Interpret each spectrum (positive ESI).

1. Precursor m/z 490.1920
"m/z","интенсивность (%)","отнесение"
"120.081","100","C8H10N+"
"127.039","7","C6H7O3+"
"166.086","21","C9H12NO2+"
"244.096","4","C14H14NO3+"
"264.122","7","C14H18NO4+"
"274.108","4",""
"292.118","29","C15H18NO5+"
"310.128","51","C15H20NO6+"
"472.180","16","C21H30NO11+"
"490.191","5","C21H32NO12+ precursor"
Assignment: Ion C21H32NO12+, likely [M+H]+ of C21H31NO12; structure open. Class: Carboxylic acids and derivatives. Eluted at 7.5 min.
Ranked candidates for C21H31NO12 [M+H]+: O=C(O)C(Cc1ccccc1)NCC1(O)OCC(O)C(OC2OC(CO)C(O)C(O)C2O)C1O 24%; O=C(O)C(Cc1ccccc1)NCC1(O)OC(CO)C(OC2OC(CO)C(O)C(O)C2O)C1O (in silico) 6%; other 70%

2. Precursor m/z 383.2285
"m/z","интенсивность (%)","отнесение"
"70.065","80","C4H8N+"
"72.081","17","C4H10N+"
"92.081","6",""
"98.060","4","C5H8NO+"
"110.071","4","C5H8N3+"
"120.081","28","C8H10N+"
"121.084","8",""
"126.055","8","C6H8NO2+"
"129.102","6","C6H13N2O+"
"169.133","68","C9H17N2O+"
"187.108","42","C8H15N2O3+"
"197.128","84","C10H17N2O2+"
"249.123","4","C13H17N2O3+"
"250.127","7",""
"278.121","5",""
"284.160","100","C13H22N3O4+"
"383.229","13","C18H31N4O5+ precursor"
Assignment: Ion C18H31N4O5+, likely [M+H]+ of C18H30N4O5; structure open. Class: Polypeptides. Eluted at 7.5 min.
Ranked candidates for C18H30N4O5 [M+H]+: CC(NC(=O)C1CCCN1C(=O)C1CCCN1C(=O)C(N)C(C)C)C(=O)O (in silico) 24%; other 76%

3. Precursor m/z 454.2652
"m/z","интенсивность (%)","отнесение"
"70.065","26","C4H8N+"
"84.081","100","C5H10N+"
"101.107","5","C5H13N2+"
"129.102","95","C6H13N2O+"
"183.149","11","C10H19N2O+"
"199.108","15","C9H15N2O3+"
"200.175","6","C10H22N3O+"
"211.144","5","C11H19N2O2+"
"213.122","7",""
"227.102","90","C10H15N2O4+"
"228.170","23","C11H22N3O2+"
"310.175","10","C15H24N3O4+"
"311.207","5","C15H27N4O3+"
"326.170","11","C15H24N3O5+"
"409.246","9",""
"426.270","23","C20H36N5O5+"
"437.246","10",""
"454.268","27","C21H36N5O6+ precursor"
Assignment: Ion C21H36N5O6+, likely [M+H]+ of C21H35N5O6; structure open. Class: Carboxylic acids and derivatives. Eluted at 7.5 min.
Ranked candidates for C21H35N5O6 [M+H]+: CC(C)C1NC(=O)C(CCC(=O)O)NC(=O)C2CCCN2C(=O)C(CCCCN)NC1=O (in silico) 9%; CC(C)C1NC(=O)C(CCCCN)NC(=O)C(CCC(=O)O)NC(=O)C2CCCN2C1=O (in silico) 8%; other 83%

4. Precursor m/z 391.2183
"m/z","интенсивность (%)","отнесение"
"70.065","9","C4H8N+"
"71.086","4","C5H11+"
"72.081","100","C4H10N+"
"86.096","30","C5H12N+"
"99.019","4","C3H3N2O2+"
"109.870","4",""
"117.135","4",""
"129.102","4","C6H13N2O+"
"148.061","18","C5H10NO4+"
"149.023","21","C8H5O3+"
"159.113","31","C7H15N2O2+"
"187.108","58","C8H15N2O3+"
"197.128","6","C10H17N2O2+"
"198.132","5",""
"205.118","47","C8H17N2O4+"
"215.139","9","C10H19N2O3+"
"216.143","10",""
"230.101","7",""
"258.075","5",""
"268.164","22",""
"286.177","10","C13H24N3O4+"
"286.779","4",""
"292.149","6","C11H22N3O6+"
"366.203","4",""
Assignment: Ion C16H31N4O7+, likely [M+H]+ of C16H30N4O7; structure open. Class: Polypeptides. Eluted at 7.5 min.

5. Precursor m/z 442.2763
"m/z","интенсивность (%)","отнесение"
"60.056","1",""
"70.065","6","C4H8N+"
"112.087","4","C5H10N3+"
"115.086","1","C5H11N2O+"
"140.082","2","C6H10N3O+"
"157.108","7","C6H13N4O+"
"173.092","11","C7H13N2O3+"
"175.119","1","C6H15N4O2+"
"183.149","2","C10H19N2O+"
"211.143","1",""
"225.171","13","C11H21N4O+"
"242.197","4","C11H24N5O+"
"244.128","1",""
"253.165","5","C12H21N4O2+"
"255.145","4","C11H19N4O3+"
"270.192","6","C12H24N5O2+"
"272.171","1","C11H22N5O3+"
"286.175","1","C13H24N3O4+"
"328.202","1",""
"425.250","4","C19H33N6O5+"
"442.277","100","C19H36N7O5+ precursor"
Assignment: Ion C19H36N7O5+, likely [M+H]+ of C19H35N7O5; structure open. Class: Polypeptides. Eluted at 7.5 min.
Ranked candidates for C19H35N7O5 [M+H]+: CC(C)CC(NC(=O)C(N)CCCN=C(N)N)C(=O)N1CCCC1C(=O)NCC(=O)O 6%; CCC(C)C(NC(=O)C(N)CCCNC(=N)N)C(=O)N1CCCC1C(=O)NCC(=O)O (in silico) 4%; other 90%

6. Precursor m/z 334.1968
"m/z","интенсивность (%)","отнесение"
"74.060","5","C3H8NO+"
"86.096","18","C5H12N+"
"101.071","4","C4H9N2O+"
"120.065","5","C4H10NO3+"
"185.092","4","C8H13N2O3+"
"187.144","100","C9H19N2O2+"
"215.139","31","C10H19N2O3+"
"237.121","5",""
"316.096","4",""
"316.188","9",""
Assignment: Ion C14H28N3O6+, likely [M+H]+ of C14H27N3O6; structure open. Class: Polypeptides. Eluted at 7.5 min.
Ranked candidates for C14H27N3O6 [M+H]+: Thr-Leu-Thr, CC(C)CC(NC(=O)C(N)C(C)O)C(=O)NC(C(=O)O)C(C)O 19%; Thr-Ile-Thr, CCC(C)C(NC(=O)C(N)C(C)O)C(=O)NC(C(=O)O)C(C)O 11%; other 70%

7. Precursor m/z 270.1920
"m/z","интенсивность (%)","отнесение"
"70.065","16","C4H8N+"
"112.087","21","C5H10N3+"
"157.108","65","C6H13N4O+"
"183.149","16","C10H19N2O+"
"211.144","8","C11H19N2O2+"
"225.171","18","C11H21N4O+"
"242.197","100","C11H24N5O+"
"253.165","5","C12H21N4O2+"
"270.192","47","C12H24N5O2+ precursor"
Assignment: The ion is C12H24N5O2+. Class: Carboxylic acids and derivatives. Eluted at 7.5 min.

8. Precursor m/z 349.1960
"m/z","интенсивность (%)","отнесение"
"70.065","5","C4H8N+"
"72.081","8","C4H10N+"
"150.091","16","C9H12NO+"
"152.107","6","C9H14NO+"
"186.112","12","C9H16NO3+"
"217.154","5","C10H21N2O3+"
"249.159","8","C14H21N2O2+"
"267.170","4","C14H23N2O3+"
"295.165","100","C15H23N2O4+"
"313.176","13","C15H25N2O5+"
"331.187","7","C15H27N2O6+"
"349.193","5","C15H29N2O7+ precursor"
Assignment: Ion C15H29N2O7+, likely [M+H]+ of C15H28N2O7; structure open. Class: Carboxylic acids and derivatives. Eluted at 7.6 min.

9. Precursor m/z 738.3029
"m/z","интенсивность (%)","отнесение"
"81.033","4","C5H5O+"
"84.044","14","C4H6NO+"
"102.055","34","C4H8NO2+"
"108.044","13","C6H6NO+"
"109.028","24","C6H5O2+"
"116.071","6","C5H10NO2+"
"126.055","97","C6H8NO2+"
"127.039","4",""
"129.066","11","C5H9N2O2+"
"138.055","46","C7H8NO2+"
"144.066","39","C6H10NO3+"
"147.076","17",""
"150.055","53","C8H8NO2+"
"168.065","100","C8H10NO3+"
"169.050","4",""
"186.076","37","C8H12NO4+"
"204.087","82","C8H14NO5+"
"210.076","95","C10H12NO4+"
"228.087","28","C10H14NO5+"
"273.108","49","C11H17N2O6+"
"290.135","29",""
"294.096","14",""
"312.108","5",""
"354.118","8",""
"371.146","6",""
"500.185","5",""
"517.215","17",""
Assignment: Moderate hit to (NAG)(DAM)-Aq, CC(=O)NC1C(OC2C(COC(C)=O)OC(O)C(NC(C)=O)C2OC(C)C(=O)NC(C)C(=O)NC(CCC(=O)O)C(N)=O)OC(CO)C(O)C1O; C29H47N5O17 as [M+H]+. The formula is firmer than the structure. Alternative with the same formula: (DAG)(NAM)-Aq (CC(=O)NC1C(OC2C(CO)OC(O)C(NC(C)=O)C2OC(C)C(=O)NC(C)C(=O)NC(CCC(=O)O)C(N)=O)OC(COC(C)=O)C(O)C1O). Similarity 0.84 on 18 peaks. Eluted at 7.6 min.

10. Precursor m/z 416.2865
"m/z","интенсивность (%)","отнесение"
"70.065","4","C4H8N+"
"72.081","4","C4H10N+"
"84.081","9","C5H10N+"
"86.096","45","C5H12N+"
"101.107","2","C5H13N2+"
"126.055","4","C6H8NO2+"
"129.102","37","C6H13N2O+"
"130.086","9","C6H12NO2+"
"136.076","11","C8H10NO+"
"147.113","33","C6H15N2O2+"
"157.097","14","C7H13N2O2+"
"187.108","3","C8H15N2O3+"
"215.139","8","C10H19N2O3+"
"225.161","4",""
"242.186","6","C12H24N3O2+"
"245.113","2","C10H17N2O5+"
"260.197","42","C12H26N3O3+"
"270.182","6","C13H24N3O3+"
"416.287","100","C19H38N5O5+ precursor"
Assignment: Ion C19H38N5O5+, likely [M+H]+ of C19H37N5O5; structure open. Class: Polypeptides. Eluted at 7.6 min.

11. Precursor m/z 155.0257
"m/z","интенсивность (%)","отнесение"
"65.039","1","C5H5+"
"91.054","15","C7H7+"
"102.046","1",""
"109.065","4",""
"119.049","8","C8H7O+"
"119.060","2",""
"120.057","14","C8H8O+•"
"127.031","11","C7H8Cl+"
"137.015","2","C8H6Cl+"
"155.026","100","C8H8ClO+ precursor"
Assignment: The ion is C8H8ClO+. Eluted at 7.6 min.

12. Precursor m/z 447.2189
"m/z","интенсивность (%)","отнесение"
"70.065","7","C4H8N+"
"86.096","100","C5H12N+"
"117.066","7","C4H9N2O2+"
"143.118","23","C7H15N2O+"
"145.061","15","C5H9N2O3+"
"157.060","7","C6H9N2O3+"
"171.113","30","C8H15N2O2+"
"184.072","21","C7H10N3O3+"
"185.129","9","C9H17N2O2+"
"189.124","46","C8H17N2O3+"
"200.139","6","C9H18N3O2+"
"202.082","11","C7H12N3O4+"
"213.098","11","C8H13N4O3+"
"213.123","23","C10H17N2O3+"
"214.082","7","C8H12N3O4+"
"228.134","33","C10H18N3O3+"
"231.109","12","C8H15N4O4+"
"241.093","30","C9H13N4O4+"
"246.116","6",""
"246.145","10","C10H20N3O4+"
"247.118","7","C11H19O6+"
"252.134","7","C12H18N3O3+"
"259.104","74","C9H15N4O5+"
"270.144","12","C12H20N3O4+"
"287.171","8","C12H23N4O4+"
"297.157","6",""
"303.167","14","C12H23N4O5+"
"309.156","11","C14H21N4O4+"
"326.182","39",""
"327.166","17","C14H23N4O5+"
"337.151","10","C15H21N4O5+"
"344.193","84","C14H26N5O5+"
"354.177","49","C15H24N5O5+"
"372.188","53","C15H26N5O6+"
"429.209","14","C17H29N6O7+"
"447.220","15","C17H31N6O8+ precursor"
Assignment: Ion C17H31N6O8+, likely [M+H]+ of C17H30N6O8; structure open. Class: Polypeptides. Eluted at 7.6 min.

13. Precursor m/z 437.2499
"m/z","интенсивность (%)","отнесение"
"110.071","17","C5H8N3+"
"138.066","5","C6H8N3O+"
"178.134","5","C10H16N3+"
"187.108","18","C8H15N2O3+"
"223.155","67","C11H19N4O+"
"251.150","100","C12H19N4O2+"
"437.252","7","C20H33N6O5+ precursor"
Assignment: Ion C20H33N6O5+, likely [M+H]+ of C20H32N6O5; structure open. Class: Polypeptides. Eluted at 7.6 min.
Ranked candidates for C20H32N6O5 [M+H]+: CCC(C)C(NC(=O)C(N)Cc1cnc[nH]1)C(=O)N1CCCC1C(=O)NC(C)C(=O)O (in silico) 9%; CC(C)CC(NC(=O)C(N)Cc1cnc[nH]1)C(=O)N1CCCC1C(=O)NC(C)C(=O)O (in silico) 4%; other 87%

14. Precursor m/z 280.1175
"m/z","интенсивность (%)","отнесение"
"91.054","10","C7H7+"
"115.039","4","C5H7O3+"
"120.081","26","C8H10N+"
"130.065","8","C9H8N+"
"131.058","17",""
"132.081","9","C9H10N+"
"144.081","6","C10H10N+"
"156.081","8","C11H10N+"
"166.086","5","C9H12NO2+"
"198.091","13","C13H12NO+"
"216.102","20","C13H14NO2+"
"234.112","91","C13H16NO3+"
"244.097","10","C14H14NO3+"
"252.123","9","C13H18NO4+"
"262.107","100","C14H16NO4+"
"280.118","53","C14H18NO5+ precursor"
Assignment: The ion is C14H18NO5+. Class: Carboxylic acids and derivatives. Eluted at 7.6 min.
Ranked candidates for C14H19NO6 [M+H-H2O]+: O=C(O)C(Cc1ccccc1)NCC(=O)C(O)C(O)CO 27%; O=C(O)C(Cc1ccccc1)NCC1(O)OCC(O)C1O 11%; other 62%

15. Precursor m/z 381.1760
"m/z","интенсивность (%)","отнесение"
"60.045","13","C2H6NO+"
"70.065","19","C4H8N+"
"83.060","10","C4H7N2+"
"84.044","21","C4H6NO+"
"84.081","6","C5H10N+"
"101.071","13","C4H9N2O+"
"106.050","84","C3H8NO3+"
"108.044","9","C6H6NO+"
"116.071","5","C5H10NO2+"
"120.081","37","C8H10N+"
"126.055","41","C6H8NO2+"
"130.050","9","C5H8NO3+"
"147.076","22","C5H11N2O3+"
"168.066","17","C8H10NO3+"
"169.097","6","C8H13N2O2+"
"186.092","6","C12H12NO+"
"203.118","5","C12H15N2O+"
"207.113","15","C11H15N2O2+"
"213.123","28","C10H17N2O3+"
"230.129","75","C13H16N3O+"
"231.113","100","C13H15N2O2+"
"235.107","7","C12H15N2O3+"
"248.139","37","C13H18N3O2+"
"253.118","7","C12H17N2O4+"
"258.123","36","C14H16N3O2+"
"259.107","20","C14H15N2O3+"
"262.139","7","C10H20N3O5+"
"276.133","10","C14H18N3O3+"
"282.106","9",""
"297.144","6","C14H21N2O5+"
"328.151","8","C14H22N3O6+"
"345.154","9",""
"346.139","21","C17H20N3O5+"
"363.166","56","C17H23N4O5+"
"373.172","5",""
"381.172","36",""
Assignment: Ion C17H25N4O6+, likely [M+H]+ of C17H24N4O6; structure open. Class: Polypeptides. Eluted at 7.6 min.
Ranked candidates for C17H24N4O6 [M+H]+: Gln-Phe-Ser, NC(=O)CCC(N)C(=O)NC(Cc1ccccc1)C(=O)NC(CO)C(=O)O 49%; other 51%

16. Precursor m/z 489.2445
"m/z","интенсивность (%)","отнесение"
"70.065","4","C4H8N+"
"110.071","36","C5H8N3+"
"138.066","4","C6H8N3O+"
"181.109","29","C8H13N4O+"
"209.103","100","C9H13N4O2+"
"217.118","7","C9H17N2O4+"
"290.161","27","C14H20N5O2+"
"308.172","19","C14H22N5O3+"
"471.234","6","C23H31N6O5+"
"489.244","31","C23H33N6O6+ precursor"
Assignment: Ion C23H33N6O6+, likely [M+H]+ of C23H32N6O6; structure open. Class: Polypeptides. Eluted at 7.6 min.
Ranked candidates for C23H32N6O6 [M+H]+: CC(NC(=O)C(N)Cc1cnc[nH]1)C(=O)NC(C(=O)NC(Cc1ccc(O)cc1)C(=O)O)C(C)C (in silico) 14%; CC(N)C(=O)NC(Cc1cnc[nH]1)C(=O)NC(C(=O)NC(Cc1ccc(O)cc1)C(=O)O)C(C)C (in silico) 3%; other 83%

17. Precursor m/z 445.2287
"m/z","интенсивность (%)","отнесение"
"70.065","31","C4H8N+"
"86.096","8","C5H12N+"
"201.123","5","C9H17N2O3+"
"217.118","33","C9H17N2O4+"
"245.113","100","C10H17N2O5+"
"332.145","9","C13H22N3O7+"
Assignment: Ion C19H33N4O8+, likely [M+H]+ of C19H32N4O8; structure open. Class: Polypeptides. Eluted at 7.6 min.

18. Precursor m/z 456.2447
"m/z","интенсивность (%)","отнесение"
"70.065","44","C4H8N+"
"127.087","92","C6H11N2O+"
"155.081","100","C7H11N2O2+"
"169.133","13","C9H17N2O+"
"197.128","13","C10H17N2O2+"
"224.139","4","C11H18N3O2+"
"229.155","4","C11H21N2O3+"
"252.134","50","C12H18N3O3+"
"302.171","15","C13H24N3O5+"
"323.208","36","C16H27N4O3+"
"351.203","26","C17H27N4O4+"
"399.223","6","C18H31N4O6+"
Assignment: Ion C20H34N5O7+, likely [M+H]+ of C20H33N5O7; structure open. Class: Polypeptides. Eluted at 7.6 min.
Ranked candidates for C20H33N5O7 [M+H]+: CC(C)C(NC(=O)C1CCCN1C(=O)C1CCCN1C(=O)CN)C(=O)NC(CO)C(=O)O (in silico) 22%; other 78%

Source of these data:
Source: Homo sapiens
Sample metadata: material: vaginal fluid; method: LC-MS/MS positive, data-dependent MS2 setting IE1
Study: Metabolomic Profiling of Biological Reference Materials using a Multi-Platform High Resolution Mass Spectrometric Approach
